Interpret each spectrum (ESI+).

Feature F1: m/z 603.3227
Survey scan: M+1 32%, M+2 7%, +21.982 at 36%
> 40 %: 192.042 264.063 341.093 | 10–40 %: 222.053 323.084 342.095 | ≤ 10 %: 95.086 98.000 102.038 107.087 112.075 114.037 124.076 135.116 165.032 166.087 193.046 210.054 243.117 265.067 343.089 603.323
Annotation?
Ion formula C29H52N2O7PS+; adduct and structure open. This ion alone may not settle the call. Retention time: 734 s. CE 15.
Peaks: 114.037 C5H8NS+; 124.076 C7H10NO+; 166.087 C9H12NO2+; 603.323 C29H52N2O7PS+ precursor

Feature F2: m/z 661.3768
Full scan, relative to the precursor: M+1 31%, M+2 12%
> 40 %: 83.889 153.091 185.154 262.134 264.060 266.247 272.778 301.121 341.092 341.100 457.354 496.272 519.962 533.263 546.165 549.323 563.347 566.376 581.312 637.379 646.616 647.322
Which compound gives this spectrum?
No annotation. Retention time: 736 s. CE 15.

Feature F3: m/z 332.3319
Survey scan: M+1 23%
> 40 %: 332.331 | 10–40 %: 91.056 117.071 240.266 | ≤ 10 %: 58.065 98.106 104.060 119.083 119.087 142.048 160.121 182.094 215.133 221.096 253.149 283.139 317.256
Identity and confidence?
[M]+ of C23H42N: Benzyl-dimethyl-tetradecylammonium, CCCCCCCCCCCCCC[N+](C)(C)Cc1ccccc1, or an isomer much like it. Retention time: 751 s. CE 15.
Peaks: 58.065 C3H8N+; 91.056 C7H7+; 117.071 C9H9+; 119.087 C9H11+; 240.266 C16H34N+; 332.331 C23H42N+ precursor
Ranked candidates for C23H42N [M]+: 0.44 Benzyl-dimethyl-tetradecylammonium, CCCCCCCCCCCCCC[N+](C)(C)Cc1ccccc1; 0.56 not listed

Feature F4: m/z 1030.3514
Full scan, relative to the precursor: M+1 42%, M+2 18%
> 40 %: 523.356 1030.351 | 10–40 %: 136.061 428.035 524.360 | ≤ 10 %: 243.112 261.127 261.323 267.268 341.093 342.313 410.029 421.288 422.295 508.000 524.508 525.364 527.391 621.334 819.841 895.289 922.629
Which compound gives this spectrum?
C39H66N7O17P3S, [M+H]+: Linoleoyl-CoA or an isomer (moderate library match). CCCCCC=CCC=CCCCCCCCC(=O)SCCN=C(O)CCN=C(O)C(O)C(C)(C)COP(=O)(O)OP(=O)(O)OCC1OC(n2cnc3c(N)ncnc32)C(O)C1OP(=O)(O)O Branching and double-bond position are not determined by this spectrum. Retention time: 752 s. CE 15.

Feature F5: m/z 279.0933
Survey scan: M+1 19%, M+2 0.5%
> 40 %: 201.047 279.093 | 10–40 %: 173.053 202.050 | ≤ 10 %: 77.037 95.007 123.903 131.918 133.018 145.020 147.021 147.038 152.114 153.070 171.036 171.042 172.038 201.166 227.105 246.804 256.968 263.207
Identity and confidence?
Best structure, with high confidence: Triphenylphosphine oxide, O=P(c1ccccc1)(c1ccccc1)c1ccccc1 (C18H15OP, [M+H]+). Retention time: 793 s. CE 15.
Peaks: 201.047 C12H10OP+ (*P(=O)(c1ccccc1)c1ccccc1); 279.093 C18H16OP+ precursor
Ranked candidates for C18H15OP [M+H]+: 1.00 Triphenylphosphine oxide, O=P(c1ccccc1)(c1ccccc1)c1ccccc1; 0.00 not listed

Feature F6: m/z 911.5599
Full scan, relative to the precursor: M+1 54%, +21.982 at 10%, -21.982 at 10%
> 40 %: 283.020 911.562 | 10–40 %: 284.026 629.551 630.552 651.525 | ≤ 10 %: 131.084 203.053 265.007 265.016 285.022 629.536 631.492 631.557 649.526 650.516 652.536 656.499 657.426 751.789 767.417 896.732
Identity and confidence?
Likely formula C47H85O13P ([M+Na]+, ion C47H85NaO13P+). Retention time: 824 s. CE 15.

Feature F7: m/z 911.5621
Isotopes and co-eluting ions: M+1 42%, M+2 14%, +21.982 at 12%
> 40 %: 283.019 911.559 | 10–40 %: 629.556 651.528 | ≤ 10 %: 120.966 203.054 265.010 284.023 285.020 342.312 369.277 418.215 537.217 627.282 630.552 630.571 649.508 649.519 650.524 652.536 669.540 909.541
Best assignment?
Lipid PI 38:3 (C47H85O13P, [M+Na]+); chains and positions are not fixed. Retention time: 849 s. CE 15.

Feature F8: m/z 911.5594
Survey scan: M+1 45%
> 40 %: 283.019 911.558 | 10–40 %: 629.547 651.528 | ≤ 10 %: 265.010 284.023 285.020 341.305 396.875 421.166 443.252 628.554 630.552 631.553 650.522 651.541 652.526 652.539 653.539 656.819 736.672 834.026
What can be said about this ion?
Likely formula C47H85O13P ([M+Na]+, ion C47H85NaO13P+). Class: Glycerophospholipids. Retention time: 857 s. CE 15.
Peaks: 341.305 C21H41O3+; 911.558 C47H85NaO13P+ precursor

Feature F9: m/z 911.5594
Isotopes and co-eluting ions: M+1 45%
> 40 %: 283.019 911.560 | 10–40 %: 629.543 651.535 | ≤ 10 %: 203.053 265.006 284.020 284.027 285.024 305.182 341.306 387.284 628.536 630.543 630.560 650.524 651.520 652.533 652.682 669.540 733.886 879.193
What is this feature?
Lipid PI 38:3 (C47H85O13P, [M+Na]+); chains and positions are not fixed. Retention time: 858 s. CE 15.
Peaks: 341.306 C21H41O3+; 911.560 C47H85NaO13P+ precursor

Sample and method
Acquired on: Waters SYNAPT G2-S
